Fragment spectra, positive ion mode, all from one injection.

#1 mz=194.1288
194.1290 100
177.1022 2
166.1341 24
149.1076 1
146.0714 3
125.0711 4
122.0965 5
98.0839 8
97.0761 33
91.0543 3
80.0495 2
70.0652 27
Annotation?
The ion is C10H16N3O+. RT = 99 s.
Peak formulas, by exact mass: 70.0652 C4H8N+; 80.0495 C5H6N+; 91.0543 C7H7+; 97.0761 C5H9N2+ (loss of C5H7NO); 122.0965 C8H12N+ (loss of C2H4N2O); 125.0711 C6H9N2O+ (loss of C4H7N); 146.0714 C8H8N3+ (loss of C2H8O); 149.1076 C9H13N2+ (loss of CH3NO); 166.1341 C9H16N3+ (loss of CO); 177.1022 C10H13N2O+ (loss of NH3); 194.1290 C10H16N3O+ precursor

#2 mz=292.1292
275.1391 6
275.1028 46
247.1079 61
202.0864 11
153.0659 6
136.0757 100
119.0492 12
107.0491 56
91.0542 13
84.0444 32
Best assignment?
The ion is C14H18N3O4+. RT = 102 s.
Peak formulas, by exact mass: 84.0444 C4H6NO+; 91.0542 C7H7+; 107.0491 C7H7O+; 119.0492 C8H7O+; 136.0757 C8H10NO+; 153.0659 C7H9N2O2+; 202.0864 C12H12NO2+ (loss of C2H6N2O2); 247.1079 C13H15N2O3+ (loss of CH3NO); 275.1028 C14H15N2O4+ (loss of NH3)
Chance of each structure for C14H17N3O4 [M+H]+: NC(=O)CCC1NC(=O)C(Cc2ccc(O)cc2)NC1=O (in silico) 0.12; not listed 0.88

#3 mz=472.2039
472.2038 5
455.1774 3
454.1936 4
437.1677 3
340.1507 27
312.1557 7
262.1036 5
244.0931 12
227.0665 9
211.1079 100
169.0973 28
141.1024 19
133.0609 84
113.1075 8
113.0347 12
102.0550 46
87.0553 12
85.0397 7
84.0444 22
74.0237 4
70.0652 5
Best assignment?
Likely formula C19H29N5O9 ([M+H]+, ion C19H30N5O9+). Class: Carboxylic acids and derivatives. RT = 102 s.
Peak formulas, by exact mass: 70.0652 C4H8N+; 84.0444 C4H6NO+; 85.0397 C3H5N2O+; 87.0553 C3H7N2O+; 102.0550 C4H8NO2+; 113.0347 C4H5N2O2+; 113.1075 C6H13N2+; 133.0609 C4H9N2O3+; 141.1024 C7H13N2O+; 169.0973 C8H13N2O2+; 211.1079 C10H15N2O3+; 227.0665 C9H11N2O5+; 244.0931 C9H14N3O5+; 262.1036 C9H16N3O6+; 312.1557 C14H22N3O5+; 340.1507 C15H22N3O6+; 454.1936 C19H28N5O8+ (loss of H2O); 472.2038 C19H30N5O9+ precursor

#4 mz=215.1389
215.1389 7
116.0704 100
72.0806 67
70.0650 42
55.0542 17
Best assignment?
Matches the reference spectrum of Valylproline. Formula C10H18N2O3, ion [M+H]+, structure OC(=O)C1CCCN1C(=O)C(N)C(C)C. Regioisomers cannot be ruled out by MS2. RT = 95 s.
Peak formulas, by exact mass: 55.0542 C4H7+; 70.0650 C4H8N+ pyrrolinium (proline/pyrrolidine immonium); 72.0806 C4H10N+ valine immonium; 116.0704 C5H10NO2+ (*N1CCCC1C(=O)O); 215.1389 C10H19N2O3+ precursor

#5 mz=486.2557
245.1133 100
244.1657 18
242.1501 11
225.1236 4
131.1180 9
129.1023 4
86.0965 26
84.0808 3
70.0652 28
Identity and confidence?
The ion is C21H36N5O8+. RT = 90 s.
Peak formulas, by exact mass: 70.0652 C4H8N+; 86.0965 C5H12N+; 131.1180 C6H15N2O+; 225.1236 C11H17N2O3+; 242.1501 C11H20N3O3+; 244.1657 C11H22N3O3+; 245.1133 C10H17N2O5+

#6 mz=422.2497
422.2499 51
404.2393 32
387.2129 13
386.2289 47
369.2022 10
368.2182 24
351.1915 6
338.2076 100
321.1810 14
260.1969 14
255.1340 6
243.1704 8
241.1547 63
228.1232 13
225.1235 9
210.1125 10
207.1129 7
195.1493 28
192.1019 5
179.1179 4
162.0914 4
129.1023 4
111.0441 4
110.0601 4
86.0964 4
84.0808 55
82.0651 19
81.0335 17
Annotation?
Likely formula C18H35N3O8 ([M+H]+, ion C18H36N3O8+). RT = 91 s.
Peak formulas, by exact mass: 81.0335 C5H5O+; 82.0651 C5H8N+; 84.0808 C5H10N+; 111.0441 C6H7O2+; 129.1023 C6H13N2O+; 179.1179 C10H15N2O+; 192.1019 C11H14NO2+; 195.1493 C11H19N2O+; 207.1129 C11H15N2O2+; 210.1125 C11H16NO3+; 225.1235 C11H17N2O3+; 228.1232 C11H18NO4+; 241.1547 C12H21N2O3+; 243.1704 C12H23N2O3+; 260.1969 C12H26N3O3+; 321.1810 C17H25N2O4+; 338.2076 C17H28N3O4+ (loss of CH8O4); 351.1915 C18H27N2O5+ (loss of H9NO3); 368.2182 C18H30N3O5+ (loss of 3 H2O); 369.2022 C18H29N2O6+ (loss of 2 H2O + NH3); 386.2289 C18H32N3O6+ (loss of 2 H2O); 387.2129 C18H31N2O7+ (loss of H2O + NH3); 404.2393 C18H34N3O7+ (loss of H2O); 422.2499 C18H36N3O8+ precursor

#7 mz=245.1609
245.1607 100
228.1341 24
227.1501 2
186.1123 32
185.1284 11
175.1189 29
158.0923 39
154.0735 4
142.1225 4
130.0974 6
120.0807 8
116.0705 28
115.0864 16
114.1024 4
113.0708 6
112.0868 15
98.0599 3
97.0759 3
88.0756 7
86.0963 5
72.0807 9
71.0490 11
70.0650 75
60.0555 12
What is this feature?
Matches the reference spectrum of C4:0 N-Acyl Arginine. Formula C10H20N4O3, ion [M+H]+, structure CCCC(=O)NC(CCCN=C(N)N)C(=O)O. RT = 95 s.
Peak formulas, by exact mass: 70.0650 C4H8N+; 71.0490 C4H7O+ (*C(=O)CCC); 72.0807 C4H10N+; 88.0756 C4H10NO+ (*NC(=O)CCC); 97.0759 C5H9N2+; 98.0599 C5H8NO+; 112.0868 C5H10N3+; 113.0708 C5H9N2O+; 114.1024 C5H12N3+; 115.0864 C5H11N2O+; 116.0705 C5H10NO2+; 130.0974 C5H12N3O+; 142.1225 C8H16NO+; 158.0923 C6H12N3O2+ (*C(CCCN=C(N)N)C(=O)O); 175.1189 C6H15N4O2+ (*NC(CCCN=C(N)N)C(=O)O); 185.1284 C9H17N2O2+ (loss of CH4N2O); 186.1123 C9H16NO3+ (*CCCC(NC(=O)CCC)C(=O)O); 227.1501 C10H19N4O2+ (loss of H2O); 228.1341 C10H18N3O3+ (loss of NH3); 245.1607 C10H21N4O3+ precursor

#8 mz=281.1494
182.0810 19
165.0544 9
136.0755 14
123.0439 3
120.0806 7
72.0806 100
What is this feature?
[M+H]+, C14H20N2O4, C(N)(C(=O)NC(Cc1ccc(O)cc1)C(=O)O)C(C)C, Val-Tyr [level 2] Isomers are not excluded. RT = 92 s.
Peak formulas, by exact mass: 72.0806 C4H10N+ valine immonium; 123.0439 C7H7O2+; 136.0755 C8H10NO+ tyrosine immonium; 165.0544 C9H9O3+ (*C(Cc1ccc(O)cc1)C(=O)O); 182.0810 C9H12NO3+ (*NC(Cc1ccc(O)cc1)C(=O)O)

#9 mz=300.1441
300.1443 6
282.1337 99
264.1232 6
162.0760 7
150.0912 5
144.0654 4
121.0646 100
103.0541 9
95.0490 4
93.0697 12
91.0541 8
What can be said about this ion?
Likely formula C14H21NO6 ([M+H]+, ion C14H22NO6+). RT = 90 s.
Peak formulas, by exact mass: 91.0541 C7H7+; 93.0697 C7H9+; 95.0490 C6H7O+; 103.0541 C8H7+; 121.0646 C8H9O+; 150.0912 C9H12NO+; 162.0760 C6H12NO4+; 264.1232 C14H18NO4+ (loss of 2 H2O); 282.1337 C14H20NO5+ (loss of H2O); 300.1443 C14H22NO6+ precursor
Chance of each structure for C14H21NO6 [M+H]+: Oc1ccc(CCNCC2(O)OCC(O)C(O)C2O)cc1 (in silico) 0.06; OCC1OC(O)(CNCCc2ccc(O)cc2)C(O)C1O (in silico) 0.05; not listed 0.89

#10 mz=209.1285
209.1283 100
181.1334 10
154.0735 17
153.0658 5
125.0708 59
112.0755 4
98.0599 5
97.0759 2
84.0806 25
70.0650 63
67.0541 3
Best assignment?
The ion is C11H17N2O2+. Class: Carboxylic acids and derivatives. RT = 85 s.
Peak formulas, by exact mass: 67.0541 C5H7+; 70.0650 C4H8N+; 84.0806 C5H10N+; 98.0599 C5H8NO+; 112.0755 C6H10NO+ (loss of C5H7NO); 125.0708 C6H9N2O+ (loss of C5H8O); 153.0658 C7H9N2O2+ (loss of C4H8); 154.0735 C7H10N2O2+•; 181.1334 C10H17N2O+ (loss of CO); 209.1283 C11H17N2O2+ precursor

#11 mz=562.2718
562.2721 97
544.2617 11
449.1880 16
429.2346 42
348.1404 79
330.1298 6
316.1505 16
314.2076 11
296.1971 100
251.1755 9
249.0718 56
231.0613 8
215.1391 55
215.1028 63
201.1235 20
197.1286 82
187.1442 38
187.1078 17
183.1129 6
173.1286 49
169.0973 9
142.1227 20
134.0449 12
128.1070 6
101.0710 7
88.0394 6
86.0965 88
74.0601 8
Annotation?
Likely formula C23H39N5O11 ([M+H]+, ion C23H40N5O11+). RT = 105 s.
Peak formulas, by exact mass: 74.0601 C3H8NO+; 86.0965 C5H12N+; 88.0394 C3H6NO2+; 101.0710 C4H9N2O+; 128.1070 C7H14NO+; 134.0449 C4H8NO4+; 142.1227 C8H16NO+; 169.0973 C8H13N2O2+; 173.1286 C8H17N2O2+; 183.1129 C9H15N2O2+; 187.1078 C8H15N2O3+; 187.1442 C9H19N2O2+; 197.1286 C10H17N2O2+; 201.1235 C9H17N2O3+; 215.1028 C9H15N2O4+; 215.1391 C10H19N2O3+; 231.0613 C8H11N2O6+; 249.0718 C8H13N2O7+; 251.1755 C14H23N2O2+; 296.1971 C15H26N3O3+; 314.2076 C15H28N3O4+; 316.1505 C13H22N3O6+; 330.1298 C13H20N3O7+; 348.1404 C13H22N3O8+; 429.2346 C19H33N4O7+; 449.1880 C17H29N4O10+; 544.2617 C23H38N5O10+ (loss of H2O); 562.2721 C23H40N5O11+ precursor

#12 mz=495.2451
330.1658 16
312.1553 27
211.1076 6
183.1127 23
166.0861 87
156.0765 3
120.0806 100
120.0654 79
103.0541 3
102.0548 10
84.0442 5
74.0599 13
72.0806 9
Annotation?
Likely formula C23H34N4O8 ([M+H]+, ion C23H35N4O8+). RT = 101 s.
Peak formulas, by exact mass: 72.0806 C4H10N+; 74.0599 C3H8NO+; 84.0442 C4H6NO+; 102.0548 C4H8NO2+; 120.0654 C4H10NO3+; 120.0806 C8H10N+; 166.0861 C9H12NO2+; 183.1127 C9H15N2O2+; 211.1076 C10H15N2O3+; 312.1553 C14H22N3O5+; 330.1658 C14H24N3O6+

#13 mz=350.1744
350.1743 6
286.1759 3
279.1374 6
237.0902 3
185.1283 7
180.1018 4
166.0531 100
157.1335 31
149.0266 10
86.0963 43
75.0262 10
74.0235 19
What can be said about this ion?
Likely formula C14H27N3O5S ([M+H]+, ion C14H28N3O5S+). Class: Polypeptides. RT = 96 s.
Peak formulas, by exact mass: 74.0235 C2H4NO2+; 75.0262 C3H7S+; 86.0963 C5H12N+; 149.0266 C5H9O3S+; 157.1335 C8H17N2O+; 166.0531 C5H12NO3S+; 180.1018 C10H14NO2+; 185.1283 C9H17N2O2+; 279.1374 C11H23N2O4S+ (loss of C3H5NO); 350.1743 C14H28N3O5S+ precursor
Chance of each structure for C14H27N3O5S [M+H]+: CC(C)CC(NC(=O)C(C)N)C(=O)NC(CCS(C)=O)C(=O)O (in silico) 0.11; CCC(C)C(NC(=O)C(C)N)C(=O)NC(CCS(C)=O)C(=O)O (in silico) 0.08; CCC(C)C(N)C(=O)NC(C)C(=O)NC(CCS(C)=O)C(=O)O (in silico) 0.04; not listed 0.77

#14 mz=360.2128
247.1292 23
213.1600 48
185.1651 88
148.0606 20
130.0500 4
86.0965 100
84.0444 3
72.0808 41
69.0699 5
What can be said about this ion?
Likely formula C16H29N3O6 ([M+H]+, ion C16H30N3O6+). Class: Polypeptides. RT = 92 s.
Peak formulas, by exact mass: 69.0699 C5H9+; 72.0808 C4H10N+; 86.0965 C5H12N+; 148.0606 C5H10NO4+; 185.1651 C10H21N2O+; 213.1600 C11H21N2O2+; 247.1292 C10H19N2O5+
Chance of each structure for C16H29N3O6 [M+H]+: Ile-Val-Glu, CCC(C)C(N)C(=O)NC(C(=O)NC(CCC(=O)O)C(=O)O)C(C)C 0.48; Leu-Val-Glu, CC(C)CC(N)C(=O)NC(C(=O)NC(CCC(=O)O)C(=O)O)C(C)C 0.06; Val-Ile-Glu, CCC(C)C(NC(=O)C(N)C(C)C)C(=O)NC(CCC(=O)O)C(=O)O 0.04; not listed 0.42

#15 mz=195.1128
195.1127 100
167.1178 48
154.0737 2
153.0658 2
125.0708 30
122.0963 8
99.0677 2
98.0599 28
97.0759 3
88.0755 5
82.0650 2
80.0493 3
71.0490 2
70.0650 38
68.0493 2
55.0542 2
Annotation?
The ion is C10H15N2O2+. Class: Carboxylic acids and derivatives. RT = 98 s.
Peak formulas, by exact mass: 70.0650 C4H8N+; 80.0493 C5H6N+; 88.0755 C4H10NO+; 97.0759 C5H9N2+ (loss of C5H6O2); 98.0599 C5H8NO+ (loss of C5H7NO); 122.0963 C8H12N+ (loss of C2H3NO2); 125.0708 C6H9N2O+ (loss of C4H6O); 167.1178 C9H15N2O+ (loss of CO); 195.1127 C10H15N2O2+ precursor

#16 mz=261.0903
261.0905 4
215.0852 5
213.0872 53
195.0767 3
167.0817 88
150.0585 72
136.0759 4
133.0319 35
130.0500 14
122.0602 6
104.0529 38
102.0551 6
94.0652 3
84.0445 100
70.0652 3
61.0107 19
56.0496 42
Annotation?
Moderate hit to PyroGlu-Met, CSCCC(NC(=O)C1CCC(=O)N1)C(=O)O; C10H16N2O4S as [M+H]+. The formula is firmer than the structure. RT = 98 s.
Peak formulas, by exact mass: 84.0445 C4H6NO+; 94.0652 C6H8N+; 102.0551 C4H8NO2+; 104.0529 C4H10NS+; 122.0602 C7H8NO+; 130.0500 C5H8NO3+; 133.0319 C5H9O2S+; 150.0585 C5H12NO2S+; 167.0817 C8H11N2O2+ (loss of C2H6O2S); 195.0767 C9H11N2O3+ (loss of CH6OS); 213.0872 C9H13N2O4+ (loss of CH4S); 215.0852 C9H15N2O2S+ (loss of CH2O2); 261.0905 C10H17N2O4S+ precursor

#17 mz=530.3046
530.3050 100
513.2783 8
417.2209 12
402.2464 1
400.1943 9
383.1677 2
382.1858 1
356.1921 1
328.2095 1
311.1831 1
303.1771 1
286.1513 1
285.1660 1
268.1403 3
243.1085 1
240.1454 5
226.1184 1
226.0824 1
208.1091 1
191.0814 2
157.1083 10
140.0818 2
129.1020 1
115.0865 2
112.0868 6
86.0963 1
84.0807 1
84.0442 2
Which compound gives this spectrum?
Likely formula C21H39N9O7 ([M+H]+, ion C21H40N9O7+). Class: Polypeptides. RT = 99 s.
Peak formulas, by exact mass: 84.0442 C4H6NO+; 84.0807 C5H10N+; 86.0963 C5H12N+; 112.0868 C5H10N3+; 115.0865 C5H11N2O+; 129.1020 C6H13N2O+; 140.0818 C6H10N3O+; 157.1083 C6H13N4O+; 191.0814 C10H11N2O2+; 226.1184 C10H16N3O3+; 240.1454 C10H18N5O2+; 243.1085 C9H15N4O4+; 268.1403 C11H18N5O3+; 303.1771 C11H23N6O4+; 311.1831 C13H23N6O3+; 328.2095 C13H26N7O3+; 356.1921 C15H26N5O5+; 383.1677 C15H23N6O6+; 400.1943 C15H26N7O6+; 402.2464 C16H32N7O5+; 417.2209 C15H29N8O6+; 513.2783 C21H37N8O7+ (loss of NH3); 530.3050 C21H40N9O7+ precursor

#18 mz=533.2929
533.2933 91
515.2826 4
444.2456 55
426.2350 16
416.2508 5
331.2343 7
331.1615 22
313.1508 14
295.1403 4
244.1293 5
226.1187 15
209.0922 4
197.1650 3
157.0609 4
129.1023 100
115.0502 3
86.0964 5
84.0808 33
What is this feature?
Likely formula C22H40N6O9 ([M+H]+, ion C22H41N6O9+). RT = 85 s.
Peak formulas, by exact mass: 84.0808 C5H10N+; 86.0964 C5H12N+; 129.1023 C6H13N2O+; 157.0609 C6H9N2O3+; 209.0922 C10H13N2O3+; 226.1187 C10H16N3O3+; 244.1293 C10H18N3O4+; 295.1403 C13H19N4O4+; 313.1508 C13H21N4O5+; 331.1615 C13H23N4O6+; 331.2343 C15H31N4O4+; 416.2508 C18H34N5O6+; 426.2350 C19H32N5O6+; 444.2456 C19H34N5O7+ (loss of C3H7NO2); 533.2933 C22H41N6O9+ precursor

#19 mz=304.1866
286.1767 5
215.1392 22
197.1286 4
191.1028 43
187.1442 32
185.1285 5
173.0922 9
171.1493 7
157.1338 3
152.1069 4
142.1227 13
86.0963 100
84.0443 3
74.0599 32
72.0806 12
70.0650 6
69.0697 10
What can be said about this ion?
Likely formula C13H25N3O5 ([M+H]+, ion C13H26N3O5+). RT = 94 s.
Peak formulas, by exact mass: 69.0697 C5H9+; 70.0650 C4H8N+; 72.0806 C4H10N+; 74.0599 C3H8NO+; 86.0963 C5H12N+; 142.1227 C8H16NO+; 171.1493 C9H19N2O+; 173.0922 C7H13N2O3+; 185.1285 C9H17N2O2+; 187.1442 C9H19N2O2+; 191.1028 C7H15N2O4+; 197.1286 C10H17N2O2+; 215.1392 C10H19N2O3+ (loss of C3H7NO2); 286.1767 C13H24N3O4+ (loss of H2O)
Chance of each structure for C13H25N3O5 [M+H]+: Ile-Thr-Ala, CCC(C)C(N)C(=O)NC(C(=O)NC(C)C(=O)O)C(C)O 0.45; Leu-Thr-Ala, CC(C)CC(N)C(=O)NC(C(=O)NC(C)C(=O)O)C(C)O 0.06; not listed 0.49

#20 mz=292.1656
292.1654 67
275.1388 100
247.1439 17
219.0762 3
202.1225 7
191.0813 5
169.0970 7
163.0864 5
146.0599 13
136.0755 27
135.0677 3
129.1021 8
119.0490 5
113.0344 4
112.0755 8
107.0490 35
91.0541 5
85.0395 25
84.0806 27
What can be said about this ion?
The ion is C15H22N3O3+. RT = 88 s.
Peak formulas, by exact mass: 84.0806 C5H10N+; 85.0395 C3H5N2O+; 91.0541 C7H7+; 107.0490 C7H7O+; 112.0755 C6H10NO+; 119.0490 C8H7O+; 129.1021 C6H13N2O+; 136.0755 C8H10NO+; 146.0599 C9H8NO+; 163.0864 C9H11N2O+; 169.0970 C8H13N2O2+; 191.0813 C10H11N2O2+; 202.1225 C13H16NO+ (loss of C2H6N2O2); 247.1439 C14H19N2O2+ (loss of CH3NO); 275.1388 C15H19N2O3+ (loss of NH3); 292.1654 C15H22N3O3+ precursor

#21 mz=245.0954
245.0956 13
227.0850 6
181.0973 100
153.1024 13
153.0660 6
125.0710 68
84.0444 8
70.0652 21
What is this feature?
Likely formula C10H16N2O3S ([M+H]+, ion C10H17N2O3S+). RT = 100 s.
Peak formulas, by exact mass: 70.0652 C4H8N+; 84.0444 C4H6NO+; 125.0710 C6H9N2O+; 153.0660 C7H9N2O2+ (loss of C3H8OS); 153.1024 C8H13N2O+ (loss of C2H4O2S); 181.0973 C9H13N2O2+ (loss of CH4OS); 227.0850 C10H15N2O2S+ (loss of H2O); 245.0956 C10H17N2O3S+ precursor
Chance of each structure for C10H16N2O3S [M+H]+: Cyclo(L-Pro-OMet), C[S+]([O-])CCC1NC(=O)C2CCCN2C1=O 0.49; not listed 0.51

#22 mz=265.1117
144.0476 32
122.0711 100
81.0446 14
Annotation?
[M]+, C12H17N4OS, c1(C)c(CCO)sc[n+]1Cc1cnc(C)[nH]c1=N, Thiamine [level 2] Stereochemistry is not determined. RT = 85 s.
Peak formulas, by exact mass: 81.0446 C4H5N2+; 122.0711 C6H8N3+ (*Cc1cnc(C)[nH]c1=N); 144.0476 C6H10NOS+

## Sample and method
Source: Bifidobacterium longum
Instrument: Orbitrap Fusion Lumos
Preparation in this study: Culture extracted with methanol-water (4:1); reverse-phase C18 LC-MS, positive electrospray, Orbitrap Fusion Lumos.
Material: culture
Extract: methanol-water (4:1)
Time: 8 hours
Treatment: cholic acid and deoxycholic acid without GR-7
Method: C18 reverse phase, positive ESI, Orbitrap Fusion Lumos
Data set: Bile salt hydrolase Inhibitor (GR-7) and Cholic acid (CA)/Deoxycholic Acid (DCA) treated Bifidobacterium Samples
